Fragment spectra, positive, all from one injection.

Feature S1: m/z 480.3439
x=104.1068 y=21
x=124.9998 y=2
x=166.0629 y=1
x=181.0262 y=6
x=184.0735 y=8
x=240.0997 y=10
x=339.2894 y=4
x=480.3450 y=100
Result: Likely formula C24H50NO6P ([M+H]+, ion C24H51NO6P+). It comes off at 8.0 min.
Assigned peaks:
480.3450 precursor
339.2894 C21H39O3+ (loss of C3H12NO3P)
240.0997 C8H19NO5P+
184.0735 C5H15NO4P+
181.0262 C5H10O5P+
124.9998 C2H6O4P+
104.1068 C5H14NO+

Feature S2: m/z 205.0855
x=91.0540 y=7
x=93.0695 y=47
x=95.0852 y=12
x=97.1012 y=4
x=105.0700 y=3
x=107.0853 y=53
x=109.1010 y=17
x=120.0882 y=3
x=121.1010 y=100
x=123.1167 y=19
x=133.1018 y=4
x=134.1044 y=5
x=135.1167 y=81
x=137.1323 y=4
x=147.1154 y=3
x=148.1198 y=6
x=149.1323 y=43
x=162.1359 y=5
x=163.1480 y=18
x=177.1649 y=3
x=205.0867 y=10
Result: Ion formula C12H13O3+; adduct and structure open. It comes off at 8.2 min.
Assigned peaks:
205.0867 precursor
133.1018 C10H13+ (loss of C2O3)
121.1010 C9H13+ (loss of C3O3)
107.0853 C8H11+ (loss of C4H2O3)
93.0695 C7H9+ (loss of C5H4O3)
91.0540 C7H7+ (loss of C5H6O3)

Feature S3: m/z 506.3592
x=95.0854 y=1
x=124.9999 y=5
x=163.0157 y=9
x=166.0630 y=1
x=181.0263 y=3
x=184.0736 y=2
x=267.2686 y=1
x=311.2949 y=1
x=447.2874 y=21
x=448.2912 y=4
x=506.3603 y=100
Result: Lipid LPC O-18:2 (C26H52NO6P, [M+H]+), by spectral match. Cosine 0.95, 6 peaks. It comes off at 9.0 min.
Assigned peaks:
506.3603 precursor
447.2874 C23H44O6P+ (loss of C3H9N)
184.0736 C5H15NO4P+
181.0263 C5H10O5P+
163.0157 C5H8O4P+
124.9999 C2H6O4P+

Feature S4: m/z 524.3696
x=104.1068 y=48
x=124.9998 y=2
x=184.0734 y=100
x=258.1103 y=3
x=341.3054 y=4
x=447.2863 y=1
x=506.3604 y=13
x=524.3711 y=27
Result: Fragments are those of a lysophosphatidylcholine. Mass fits LPC 18:0, C26H54NO7P, as [M+H]+. It comes off at 9.1 min.
Assigned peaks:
524.3711 precursor
506.3604 C26H53NO6P+ (loss of H2O)
184.0734 C5H15NO4P+
104.1068 C5H14NO+

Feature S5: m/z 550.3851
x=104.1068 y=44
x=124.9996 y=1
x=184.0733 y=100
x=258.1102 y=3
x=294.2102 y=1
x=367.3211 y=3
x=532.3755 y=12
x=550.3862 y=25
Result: [M+H]+ of LPC 20:1, C28H56NO7P (rule-based lipid annotation). It comes off at 9.2 min.
Assigned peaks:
550.3862 precursor
532.3755 C28H55NO6P+ (loss of H2O)
184.0733 C5H15NO4P+
104.1068 C5H14NO+

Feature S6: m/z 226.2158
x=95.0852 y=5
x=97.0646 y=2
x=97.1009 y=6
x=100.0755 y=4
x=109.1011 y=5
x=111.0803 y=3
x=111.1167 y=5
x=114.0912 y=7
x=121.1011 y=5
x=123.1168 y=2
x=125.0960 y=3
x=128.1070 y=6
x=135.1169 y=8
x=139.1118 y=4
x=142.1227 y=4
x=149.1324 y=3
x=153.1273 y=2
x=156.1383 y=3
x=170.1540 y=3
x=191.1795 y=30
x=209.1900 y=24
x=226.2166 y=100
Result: Ion formula C14H28NO+; adduct and structure open. Likely class: Fatty Acyls. It comes off at 9.4 min.
Assigned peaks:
226.2166 precursor
209.1900 C14H25O+ (loss of NH3)
191.1795 C14H23+ (loss of H2O + NH3)
170.1540 C10H20NO+ (loss of C4H8)
156.1383 C9H18NO+ (loss of C5H10)
153.1273 C10H17O+ (loss of C4H11N)
149.1324 C11H17+ (loss of C3H11NO)
142.1227 C8H16NO+ (loss of C6H12)
139.1118 C9H15O+ (loss of C5H13N)
128.1070 C7H14NO+ (loss of C7H14)
125.0960 C8H13O+ (loss of C6H15N)
123.1168 C9H15+ (loss of C5H13NO)
121.1011 C9H13+ (loss of C5H15NO)
114.0912 C6H12NO+ (loss of C8H16)
111.1167 C8H15+ (loss of C6H13NO)
111.0803 C7H11O+ (loss of C7H17N)
109.1011 C8H13+ (loss of C6H15NO)
100.0755 C5H10NO+ (loss of C9H18)
97.1009 C7H13+ (loss of C7H15NO)
97.0646 C6H9O+ (loss of C8H19N)
95.0852 C7H11+ (loss of C7H17NO)

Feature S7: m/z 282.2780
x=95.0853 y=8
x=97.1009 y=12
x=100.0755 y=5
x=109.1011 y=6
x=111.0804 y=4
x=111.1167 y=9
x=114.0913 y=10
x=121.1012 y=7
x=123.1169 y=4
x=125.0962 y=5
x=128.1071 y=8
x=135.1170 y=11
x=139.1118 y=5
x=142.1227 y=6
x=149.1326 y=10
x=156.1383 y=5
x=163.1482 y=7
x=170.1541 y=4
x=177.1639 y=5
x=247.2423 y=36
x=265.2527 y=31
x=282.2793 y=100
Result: Ion formula C18H36NO+; adduct and structure open. Likely class: Fatty Acyls. It comes off at 9.4 min.
Assigned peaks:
282.2793 precursor
265.2527 C18H33O+ (loss of NH3)
247.2423 C18H31+ (loss of H2O + NH3)
170.1541 C10H20NO+ (loss of C8H16)
156.1383 C9H18NO+ (loss of C9H18)
149.1326 C11H17+ (loss of C7H19NO)
142.1227 C8H16NO+ (loss of C10H20)
139.1118 C9H15O+ (loss of C9H21N)
135.1170 C10H15+ (loss of C8H21NO)
128.1071 C7H14NO+ (loss of C11H22)
125.0962 C8H13O+ (loss of C10H23N)
123.1169 C9H15+ (loss of C9H21NO)
121.1012 C9H13+ (loss of C9H23NO)
114.0913 C6H12NO+ (loss of C12H24)
111.1167 C8H15+ (loss of C10H21NO)
111.0804 C7H11O+ (loss of C11H25N)
109.1011 C8H13+ (loss of C10H23NO)
100.0755 C5H10NO+ (loss of C13H26)
97.1009 C7H13+ (loss of C11H23NO)
95.0853 C7H11+ (loss of C11H25NO)

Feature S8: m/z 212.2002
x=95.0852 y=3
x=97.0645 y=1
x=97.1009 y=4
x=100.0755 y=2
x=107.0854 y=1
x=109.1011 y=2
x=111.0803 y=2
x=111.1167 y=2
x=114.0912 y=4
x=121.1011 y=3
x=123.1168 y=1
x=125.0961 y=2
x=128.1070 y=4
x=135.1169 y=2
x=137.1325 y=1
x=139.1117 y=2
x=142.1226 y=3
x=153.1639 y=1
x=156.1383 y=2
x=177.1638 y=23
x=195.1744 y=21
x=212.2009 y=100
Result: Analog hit: delta-Tridecalactone | CCCCCCCCC1CCCC(=O)O1 | [M+H]+ | delta -0.9840 | +HN -O. Likely C13H25NO, observed as [M+H]+. Reads as O replaced by NH (such as acid to amide). The link is tentative. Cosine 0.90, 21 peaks. It comes off at 9.5 min.
Assigned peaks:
212.2009 precursor
195.1744 C13H23O+ (loss of NH3)
177.1638 C13H21+ (loss of H2O + NH3)
156.1383 C9H18NO+ (loss of C4H8)
142.1226 C8H16NO+ (loss of C5H10)
139.1117 C9H15O+ (loss of C4H11N)
137.1325 C10H17+ (loss of C3H9NO)
135.1169 C10H15+ (loss of C3H11NO)
128.1070 C7H14NO+ (loss of C6H12)
125.0961 C8H13O+ (loss of C5H13N)
123.1168 C9H15+ (loss of C4H11NO)
114.0912 C6H12NO+ (loss of C7H14)
111.1167 C8H15+ (loss of C5H11NO)
109.1011 C8H13+ (loss of C5H13NO)
107.0854 C8H11+ (loss of C5H15NO)
100.0755 C5H10NO+ (loss of C8H16)
97.1009 C7H13+ (loss of C6H13NO)
95.0852 C7H11+ (loss of C6H15NO)

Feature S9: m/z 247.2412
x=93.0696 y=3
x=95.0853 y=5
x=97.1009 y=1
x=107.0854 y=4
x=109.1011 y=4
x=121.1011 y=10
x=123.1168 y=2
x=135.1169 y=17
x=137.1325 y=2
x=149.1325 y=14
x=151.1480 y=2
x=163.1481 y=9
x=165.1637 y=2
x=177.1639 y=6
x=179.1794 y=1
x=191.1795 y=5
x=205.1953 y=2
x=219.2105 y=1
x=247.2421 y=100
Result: Ion formula C18H31+; adduct and structure open. May be an in-source fragment. It comes off at 9.5 min.
Assigned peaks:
247.2421 precursor
219.2105 C16H27+ (loss of C2H4)
205.1953 C15H25+ (loss of C3H6)
191.1795 C14H23+ (loss of C4H8)
179.1794 C13H23+ (loss of C5H8)
177.1639 C13H21+ (loss of C5H10)
165.1637 C12H21+ (loss of C6H10)
163.1481 C12H19+ (loss of C6H12)
151.1480 C11H19+ (loss of C7H12)
149.1325 C11H17+ (loss of C7H14)
137.1325 C10H17+ (loss of C8H14)
135.1169 C10H15+ (loss of C8H16)
123.1168 C9H15+ (loss of C9H16)
121.1011 C9H13+ (loss of C9H18)
109.1011 C8H13+ (loss of C10H18)
107.0854 C8H11+ (loss of C10H20)
97.1009 C7H13+ (loss of C11H18)
95.0853 C7H11+ (loss of C11H20)
93.0696 C7H9+ (loss of C11H22)

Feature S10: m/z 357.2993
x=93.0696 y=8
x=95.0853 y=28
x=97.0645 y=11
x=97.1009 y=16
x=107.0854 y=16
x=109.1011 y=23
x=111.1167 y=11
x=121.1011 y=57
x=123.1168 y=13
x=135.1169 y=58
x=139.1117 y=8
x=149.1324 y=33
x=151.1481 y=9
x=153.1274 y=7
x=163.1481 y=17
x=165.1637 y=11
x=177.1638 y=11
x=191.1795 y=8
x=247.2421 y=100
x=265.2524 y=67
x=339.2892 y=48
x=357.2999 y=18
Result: MG 18:1, C21H40O4, [M+H]+ (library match). It comes off at 9.8 min.
Assigned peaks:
357.2999 precursor
339.2892 C21H39O3+ (loss of H2O)
265.2524 C18H33O+ (loss of C3H8O3)
247.2421 C18H31+ (loss of C3H10O4)
191.1795 C14H23+ (loss of C7H18O4)
177.1638 C13H21+ (loss of C8H20O4)
165.1637 C12H21+ (loss of C9H20O4)
163.1481 C12H19+ (loss of C9H22O4)
153.1274 C10H17O+
151.1481 C11H19+
149.1324 C11H17+
139.1117 C9H15O+
135.1169 C10H15+
123.1168 C9H15+
121.1011 C9H13+
111.1167 C8H15+
109.1011 C8H13+
107.0854 C8H11+
97.1009 C7H13+
97.0645 C6H9O+
95.0853 C7H11+
93.0696 C7H9+

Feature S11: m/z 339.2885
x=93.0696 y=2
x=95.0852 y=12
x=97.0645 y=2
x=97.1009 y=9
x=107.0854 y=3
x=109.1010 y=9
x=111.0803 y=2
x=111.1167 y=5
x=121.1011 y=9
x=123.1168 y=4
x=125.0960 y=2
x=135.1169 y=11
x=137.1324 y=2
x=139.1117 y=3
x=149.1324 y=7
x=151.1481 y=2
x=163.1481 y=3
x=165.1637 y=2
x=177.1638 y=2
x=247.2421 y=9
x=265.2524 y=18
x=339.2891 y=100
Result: Ion formula C21H39O3+; adduct and structure open. It comes off at 9.8 min.
Assigned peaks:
339.2891 precursor
265.2524 C18H33O+ (loss of C3H6O2)
247.2421 C18H31+ (loss of C3H8O3)
177.1638 C13H21+ (loss of C8H18O3)
165.1637 C12H21+ (loss of C9H18O3)
163.1481 C12H19+ (loss of C9H20O3)
151.1481 C11H19+ (loss of C10H20O3)
149.1324 C11H17+ (loss of C10H22O3)
139.1117 C9H15O+
137.1324 C10H17+
135.1169 C10H15+
125.0960 C8H13O+
123.1168 C9H15+
121.1011 C9H13+
111.1167 C8H15+
111.0803 C7H11O+
109.1010 C8H13+
107.0854 C8H11+
97.1009 C7H13+
97.0645 C6H9O+
95.0852 C7H11+
93.0696 C7H9+

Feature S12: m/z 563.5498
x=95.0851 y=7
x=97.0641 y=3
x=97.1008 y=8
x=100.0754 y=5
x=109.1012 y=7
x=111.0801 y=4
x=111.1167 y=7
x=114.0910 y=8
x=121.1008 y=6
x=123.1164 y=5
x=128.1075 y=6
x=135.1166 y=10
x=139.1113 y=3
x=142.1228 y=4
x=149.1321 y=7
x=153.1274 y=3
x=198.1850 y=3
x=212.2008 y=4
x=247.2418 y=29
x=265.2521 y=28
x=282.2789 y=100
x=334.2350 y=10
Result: Ion formula C36H71N2O2+; adduct and structure open. It comes off at 9.9 min.
Assigned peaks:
282.2789 C18H36NO+
265.2521 C18H33O+
247.2418 C18H31+
149.1321 C11H17+
135.1166 C10H15+
128.1075 C7H14NO+
123.1164 C9H15+
121.1008 C9H13+
114.0910 C6H12NO+
111.1167 C8H15+
111.0801 C7H11O+
109.1012 C8H13+
100.0754 C5H10NO+
97.1008 C7H13+
95.0851 C7H11+

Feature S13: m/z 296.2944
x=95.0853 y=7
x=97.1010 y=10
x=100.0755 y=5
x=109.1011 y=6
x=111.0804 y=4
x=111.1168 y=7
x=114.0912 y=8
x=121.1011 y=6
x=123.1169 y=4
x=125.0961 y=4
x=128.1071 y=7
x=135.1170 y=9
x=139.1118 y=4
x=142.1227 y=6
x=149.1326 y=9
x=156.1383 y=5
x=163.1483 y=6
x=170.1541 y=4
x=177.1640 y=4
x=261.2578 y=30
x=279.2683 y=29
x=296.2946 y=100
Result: Ion formula C19H38NO+; adduct and structure open. Likely class: Fatty Acyls. It comes off at 10.4 min.
Assigned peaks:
296.2946 precursor
279.2683 C19H35O+ (loss of NH3)
261.2578 C19H33+ (loss of H2O + NH3)
170.1541 C10H20NO+ (loss of C9H18)
156.1383 C9H18NO+ (loss of C10H20)
149.1326 C11H17+ (loss of C8H21NO)
142.1227 C8H16NO+ (loss of C11H22)
139.1118 C9H15O+ (loss of C10H23N)
135.1170 C10H15+ (loss of C9H23NO)
128.1071 C7H14NO+ (loss of C12H24)
125.0961 C8H13O+ (loss of C11H25N)
123.1169 C9H15+ (loss of C10H23NO)
121.1011 C9H13+ (loss of C10H25NO)
114.0912 C6H12NO+ (loss of C13H26)
111.1168 C8H15+ (loss of C11H23NO)
111.0804 C7H11O+ (loss of C12H27N)
109.1011 C8H13+ (loss of C11H25NO)
100.0755 C5H10NO+ (loss of C14H28)
97.1010 C7H13+ (loss of C12H25NO)
95.0853 C7H11+

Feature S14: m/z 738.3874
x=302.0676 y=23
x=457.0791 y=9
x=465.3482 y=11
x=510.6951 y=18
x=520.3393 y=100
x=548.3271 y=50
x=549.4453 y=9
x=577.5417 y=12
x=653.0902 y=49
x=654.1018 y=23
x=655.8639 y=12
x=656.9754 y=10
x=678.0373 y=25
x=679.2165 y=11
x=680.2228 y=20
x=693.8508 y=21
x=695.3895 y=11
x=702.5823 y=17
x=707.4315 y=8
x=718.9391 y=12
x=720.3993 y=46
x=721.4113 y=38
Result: No confident match or formula. It comes off at 10.8 min.

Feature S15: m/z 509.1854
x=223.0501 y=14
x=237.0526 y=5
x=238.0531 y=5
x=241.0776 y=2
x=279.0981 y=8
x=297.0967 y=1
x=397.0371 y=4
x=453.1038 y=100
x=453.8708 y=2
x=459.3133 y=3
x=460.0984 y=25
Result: No annotation. It comes off at 12.0 min.

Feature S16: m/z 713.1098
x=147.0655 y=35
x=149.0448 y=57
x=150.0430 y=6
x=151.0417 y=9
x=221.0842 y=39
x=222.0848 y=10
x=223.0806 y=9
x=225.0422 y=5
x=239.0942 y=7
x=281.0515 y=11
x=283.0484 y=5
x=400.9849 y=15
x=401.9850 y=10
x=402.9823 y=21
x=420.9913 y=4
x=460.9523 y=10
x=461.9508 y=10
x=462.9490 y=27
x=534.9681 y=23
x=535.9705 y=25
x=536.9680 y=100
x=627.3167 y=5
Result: No annotation. It comes off at 13.6 min.

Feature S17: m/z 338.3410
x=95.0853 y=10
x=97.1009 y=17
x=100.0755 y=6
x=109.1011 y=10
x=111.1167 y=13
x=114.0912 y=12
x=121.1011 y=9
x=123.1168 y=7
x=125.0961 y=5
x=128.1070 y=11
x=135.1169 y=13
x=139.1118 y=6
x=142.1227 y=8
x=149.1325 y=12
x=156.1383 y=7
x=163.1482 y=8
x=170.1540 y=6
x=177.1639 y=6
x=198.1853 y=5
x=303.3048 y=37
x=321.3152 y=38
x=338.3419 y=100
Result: C22H43NO, seen as [M+H]+: FA 22:1 amide. It comes off at 13.7 min.
Assigned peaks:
338.3419 precursor
321.3152 C22H41O+ (loss of NH3)
303.3048 C22H39+ (loss of H2O + NH3)
198.1853 C12H24NO+ (loss of C10H20)
177.1639 C13H21+ (loss of C9H23NO)
170.1540 C10H20NO+ (loss of C12H24)
163.1482 C12H19+ (loss of C10H25NO)
156.1383 C9H18NO+ (loss of C13H26)
149.1325 C11H17+ (loss of C11H27NO)
142.1227 C8H16NO+ (loss of C14H28)
139.1118 C9H15O+ (loss of C13H29N)
135.1169 C10H15+
128.1070 C7H14NO+
123.1168 C9H15+
121.1011 C9H13+
114.0912 C6H12NO+
111.1167 C8H15+
109.1011 C8H13+
97.1009 C7H13+

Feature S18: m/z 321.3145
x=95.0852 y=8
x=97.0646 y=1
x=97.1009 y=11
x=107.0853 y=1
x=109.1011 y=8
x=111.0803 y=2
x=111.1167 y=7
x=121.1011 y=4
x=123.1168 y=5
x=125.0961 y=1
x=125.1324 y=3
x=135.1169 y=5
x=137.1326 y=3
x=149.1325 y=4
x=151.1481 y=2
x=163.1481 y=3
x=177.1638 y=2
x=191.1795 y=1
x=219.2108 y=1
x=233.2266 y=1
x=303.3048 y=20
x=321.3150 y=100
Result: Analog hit: Lactobacillic acid | CCCCCCC1CC1CCCCCCCCCC(=O)O | [M+H-H2O]+ | delta +42.0470 | +C3H6. Ion formula C22H41O+. It comes off at 13.8 min.
Assigned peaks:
321.3150 precursor
303.3048 C22H39+ (loss of H2O)
233.2266 C17H29+ (loss of C5H12O)
219.2108 C16H27+ (loss of C6H14O)
191.1795 C14H23+ (loss of C8H18O)
177.1638 C13H21+ (loss of C9H20O)
163.1481 C12H19+ (loss of C10H22O)
151.1481 C11H19+ (loss of C11H22O)
149.1325 C11H17+ (loss of C11H24O)
137.1326 C10H17+ (loss of C12H24O)
135.1169 C10H15+ (loss of C12H26O)
125.1324 C9H17+ (loss of C13H24O)
125.0961 C8H13O+ (loss of C14H28)
123.1168 C9H15+ (loss of C13H26O)
121.1011 C9H13+
111.1167 C8H15+
111.0803 C7H11O+
109.1011 C8H13+
107.0853 C8H11+
97.1009 C7H13+
97.0646 C6H9O+
95.0852 C7H11+

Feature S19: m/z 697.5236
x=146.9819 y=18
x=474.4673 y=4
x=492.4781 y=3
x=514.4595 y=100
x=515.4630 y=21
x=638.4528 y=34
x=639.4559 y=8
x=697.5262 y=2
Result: Lipid SM 32:1;O2 (C37H75N2O6P, [M+Na]+); chains and positions are not fixed. It comes off at 15.8 min.
Assigned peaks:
697.5262 precursor
638.4528 C34H66NNaO6P+ (loss of C3H9N)
146.9819 C2H5NaO4P+

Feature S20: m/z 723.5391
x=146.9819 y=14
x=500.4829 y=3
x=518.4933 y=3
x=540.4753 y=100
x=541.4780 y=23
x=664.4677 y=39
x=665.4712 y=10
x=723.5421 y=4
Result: Lipid SM 34:2;O2 (C39H77N2O6P, [M+Na]+); chains and positions are not fixed. It comes off at 16.1 min.
Assigned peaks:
723.5421 precursor
664.4677 C36H68NNaO6P+ (loss of C3H9N)
146.9819 C2H5NaO4P+

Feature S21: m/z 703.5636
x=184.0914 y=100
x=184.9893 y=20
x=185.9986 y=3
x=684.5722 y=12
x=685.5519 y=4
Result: Unassigned. It comes off at 16.1 min.

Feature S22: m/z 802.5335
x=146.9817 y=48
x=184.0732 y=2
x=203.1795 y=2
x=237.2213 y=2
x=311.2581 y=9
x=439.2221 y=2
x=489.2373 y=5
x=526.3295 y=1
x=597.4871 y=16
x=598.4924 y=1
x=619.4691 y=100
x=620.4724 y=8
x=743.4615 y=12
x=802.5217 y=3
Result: Likely formula C44H78NO8P ([M+Na]+, ion C44H78NNaO8P+). Likely class: Glycerophospholipids. It comes off at 16.6 min.
Assigned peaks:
743.4615 C41H69NaO8P+ (loss of C3H9N)
489.2373 C25H39NaO6P+
311.2581 C19H35O3+
146.9817 C2H5NaO4P+

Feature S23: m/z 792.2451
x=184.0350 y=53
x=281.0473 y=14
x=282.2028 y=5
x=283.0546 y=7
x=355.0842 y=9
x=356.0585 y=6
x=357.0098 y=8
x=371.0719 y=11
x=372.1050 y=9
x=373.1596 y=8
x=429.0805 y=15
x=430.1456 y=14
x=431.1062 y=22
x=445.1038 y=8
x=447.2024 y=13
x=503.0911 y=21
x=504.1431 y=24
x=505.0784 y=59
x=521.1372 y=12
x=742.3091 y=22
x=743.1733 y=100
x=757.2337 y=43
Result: No confident match or formula. It comes off at 16.9 min.

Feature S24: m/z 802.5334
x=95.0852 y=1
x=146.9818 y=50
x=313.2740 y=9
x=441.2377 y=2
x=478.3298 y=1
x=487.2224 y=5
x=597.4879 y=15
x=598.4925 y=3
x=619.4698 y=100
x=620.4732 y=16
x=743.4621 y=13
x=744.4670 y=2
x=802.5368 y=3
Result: Likely formula C44H78NO8P ([M+Na]+, ion C44H78NNaO8P+). It comes off at 17.2 min.
Assigned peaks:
802.5368 precursor
743.4621 C41H69NaO8P+ (loss of C3H9N)
597.4879 C39H65O4+
487.2224 C25H37NaO6P+
313.2740 C19H37O3+
146.9818 C2H5NaO4P+

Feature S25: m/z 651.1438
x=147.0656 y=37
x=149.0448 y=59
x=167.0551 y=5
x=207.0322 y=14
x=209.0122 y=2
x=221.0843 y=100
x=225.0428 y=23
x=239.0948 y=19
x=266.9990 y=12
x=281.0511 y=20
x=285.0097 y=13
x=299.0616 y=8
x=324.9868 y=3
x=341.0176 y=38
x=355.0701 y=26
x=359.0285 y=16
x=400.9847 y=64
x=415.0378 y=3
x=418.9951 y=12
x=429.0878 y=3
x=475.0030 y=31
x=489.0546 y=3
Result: No confident match or formula. It comes off at 17.3 min.

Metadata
Source: Homo sapiens
Preparation in this study: Modified Folch chloroform/methanol extraction of 25 µL plasma; reversed-phase CSH C18 LC with positive ESI on an LTQ Orbitrap Velos; Agilent 6560 IM-QTOF also used.
Study design: Plasma lipidomics of two patient cohorts sampled before and one hour after an intervention: exercise treadmill testing or a planned myocardial infarction. Each patient serves as their own control.
Method: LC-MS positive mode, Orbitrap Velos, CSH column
Material: plasma
Extract: modified Folch chloroform/methanol
Dataset: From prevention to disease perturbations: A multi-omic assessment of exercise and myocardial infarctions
